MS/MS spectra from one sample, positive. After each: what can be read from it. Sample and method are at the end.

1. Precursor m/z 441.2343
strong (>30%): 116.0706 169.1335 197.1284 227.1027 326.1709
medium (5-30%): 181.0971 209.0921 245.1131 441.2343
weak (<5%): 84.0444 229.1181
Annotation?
Ion C20H33N4O7+, likely [M+H]+ of C20H32N4O7; structure open. Likely class: Polypeptides. RT = 1.1 min.
Ranked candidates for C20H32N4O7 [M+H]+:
CC(C)C(NC(=O)C1CCCN1)C(=O)NC(CCC(=O)O)C(=O)N1CCCC1C(=O)O (in silico), p=22%
something else, p=78%

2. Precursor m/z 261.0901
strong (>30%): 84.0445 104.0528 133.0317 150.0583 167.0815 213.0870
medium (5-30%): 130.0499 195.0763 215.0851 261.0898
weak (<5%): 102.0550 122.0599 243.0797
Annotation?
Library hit: PyroGlu-Met; C10H16N2O4S; [M+H]+; C(CC(NC(=O)C1CCC(=O)N1)C(=O)O)SC. Isomers are not excluded. Belongs to Organic acids and derivatives > Carboxylic acids and derivatives. RT = 1.1 min

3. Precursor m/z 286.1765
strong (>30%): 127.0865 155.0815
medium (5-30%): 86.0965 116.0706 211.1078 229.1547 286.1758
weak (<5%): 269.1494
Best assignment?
Ion C13H24N3O4+, likely [M+H]+ of C13H23N3O4; structure open. Likely class: Polypeptides. RT = 1.0 min.
Ranked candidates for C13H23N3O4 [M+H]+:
Gly-Pro-Leu, CC(C)CC(NC(=O)C1CCCN1C(=O)CN)C(=O)O, p=23%
Gly-Pro-Ile, CCC(C)C(NC(=O)C1CCCN1C(=O)CN)C(=O)O, p=19%
something else, p=58%

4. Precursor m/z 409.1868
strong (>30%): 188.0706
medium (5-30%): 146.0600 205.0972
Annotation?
The ion is C22H25N4O4+. Likely class: Indoles and derivatives. RT = 1.1 min.
Ranked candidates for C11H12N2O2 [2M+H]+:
Tryptophan, NC(Cc1c[nH]c2ccccc12)C(=O)O, p=30%
something else, p=70%

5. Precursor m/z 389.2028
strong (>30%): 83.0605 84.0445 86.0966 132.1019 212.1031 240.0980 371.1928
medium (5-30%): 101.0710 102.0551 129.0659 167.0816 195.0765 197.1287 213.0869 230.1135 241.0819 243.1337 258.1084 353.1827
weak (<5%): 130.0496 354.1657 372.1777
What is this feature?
Ion C16H29N4O7+, likely [M+H]+ of C16H28N4O7; structure open. Likely class: Carboxylic acids and derivatives. RT = 1.1 min.
Ranked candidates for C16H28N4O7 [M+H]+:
Gln-Glu-Leu, CC(C)CC(NC(=O)C(CCC(=O)O)NC(=O)C(N)CCC(N)=O)C(=O)O, p=34%
Gln-Glu-Ile, CCC(C)C(NC(=O)C(CCC(=O)O)NC(=O)C(N)CCC(N)=O)C(=O)O, p=9%
Glu-Gln-Leu, CC(C)CC(NC(=O)C(CCC(N)=O)NC(=O)C(N)CCC(=O)O)C(=O)O, p=8%
something else, p=49%

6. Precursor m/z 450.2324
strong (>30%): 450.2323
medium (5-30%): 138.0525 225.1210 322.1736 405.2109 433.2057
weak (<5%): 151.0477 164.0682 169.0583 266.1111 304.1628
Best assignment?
Ion C19H33N5NaO6+, likely [M+Na]+ of C19H33N5O6; structure open. Likely class: Polypeptides. RT = 1.1 min.
Ranked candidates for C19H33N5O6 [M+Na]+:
CC(C)CC(NC(=O)C(C)N)C(=O)N1CCCC1C(=O)NC(CCC(N)=O)C(=O)O (in silico), p=14%
CCC(C)C(NC(=O)C(C)N)C(=O)N1CCCC1C(=O)NC(CCC(N)=O)C(=O)O (in silico), p=5%
something else, p=81%

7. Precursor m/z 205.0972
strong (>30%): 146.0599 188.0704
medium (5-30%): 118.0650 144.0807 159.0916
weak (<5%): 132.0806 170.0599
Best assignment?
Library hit: Tryptophan; C11H12N2O2; [M+H]+; c1cccc2c(CC(N)C(=O)O)c[nH]c12. Alternative with the same formula: O=C(O)CNCc1c[nH]c2ccccc12. (Indoles and derivatives). RT = 1.1 min

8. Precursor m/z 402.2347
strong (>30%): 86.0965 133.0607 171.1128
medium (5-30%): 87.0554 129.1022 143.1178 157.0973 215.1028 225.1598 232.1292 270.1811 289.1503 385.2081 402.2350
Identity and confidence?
Ion C17H32N5O6+, likely [M+H]+ of C17H31N5O6; structure open. Likely class: Polypeptides. RT = 1.1 min.
Ranked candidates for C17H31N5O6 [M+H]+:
CCC(C)C(N)C(=O)NCC(=O)NC(C(=O)NC(CC(N)=O)C(=O)O)C(C)C (in silico), p=7%
CC(C)CC(N)C(=O)NCC(=O)NC(C(=O)NC(CC(N)=O)C(=O)O)C(C)C (in silico), p=5%
something else, p=88%

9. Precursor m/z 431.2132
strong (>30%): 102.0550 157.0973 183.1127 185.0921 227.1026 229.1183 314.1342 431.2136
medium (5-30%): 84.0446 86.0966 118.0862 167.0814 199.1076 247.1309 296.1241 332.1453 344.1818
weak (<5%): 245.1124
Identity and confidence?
Ion C18H31N4O8+, likely [M+H]+ of C18H30N4O8; structure open. Likely class: Polypeptides. RT = 1.0 min.
Ranked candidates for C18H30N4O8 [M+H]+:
CC(C)C(NC(=O)C(CCC(=O)O)NC(=O)C1CCCN1C(=O)C(N)CO)C(=O)O (in silico), p=22%
something else, p=78%

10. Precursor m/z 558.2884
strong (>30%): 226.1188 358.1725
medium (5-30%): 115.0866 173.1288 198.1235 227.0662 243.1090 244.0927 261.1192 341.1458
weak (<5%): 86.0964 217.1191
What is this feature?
Ion C23H40N7O9+, likely [M+H]+ of C23H39N7O9; structure open. Likely class: Polypeptides. RT = 1.0 min.
Ranked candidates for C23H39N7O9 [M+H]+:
CC(C)CC(NC(=O)C(N)CO)C(=O)N1CCCC1C(=O)NC(CCC(N)=O)C(=O)NC(CC(N)=O)C(=O)O, p=16%
CCC(C)C(NC(=O)C(N)CO)C(=O)N1CCCC1C(=O)NC(CCC(N)=O)C(=O)NC(CC(N)=O)C(=O)O (in silico), p=9%
something else, p=75%

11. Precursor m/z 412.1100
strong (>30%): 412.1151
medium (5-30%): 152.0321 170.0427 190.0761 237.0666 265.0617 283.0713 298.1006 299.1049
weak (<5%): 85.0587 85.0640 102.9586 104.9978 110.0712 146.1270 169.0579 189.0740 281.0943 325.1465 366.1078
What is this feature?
No confident match or formula. RT = 1.1 min

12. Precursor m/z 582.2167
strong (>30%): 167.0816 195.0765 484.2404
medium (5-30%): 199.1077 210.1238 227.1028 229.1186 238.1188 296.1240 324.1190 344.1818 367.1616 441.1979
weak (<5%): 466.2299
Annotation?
Ion C21H37N5O12P+, likely [M+H]+ of C21H36N5O12P; structure open. RT = 1.1 min

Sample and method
Listed for the study as a whole: Pseudomonas, Bacillus
Instrument: Q Exactive
Sample metadata: medium: LB; time: 96 hours
Project: Pseud Bac timecourse
Accession: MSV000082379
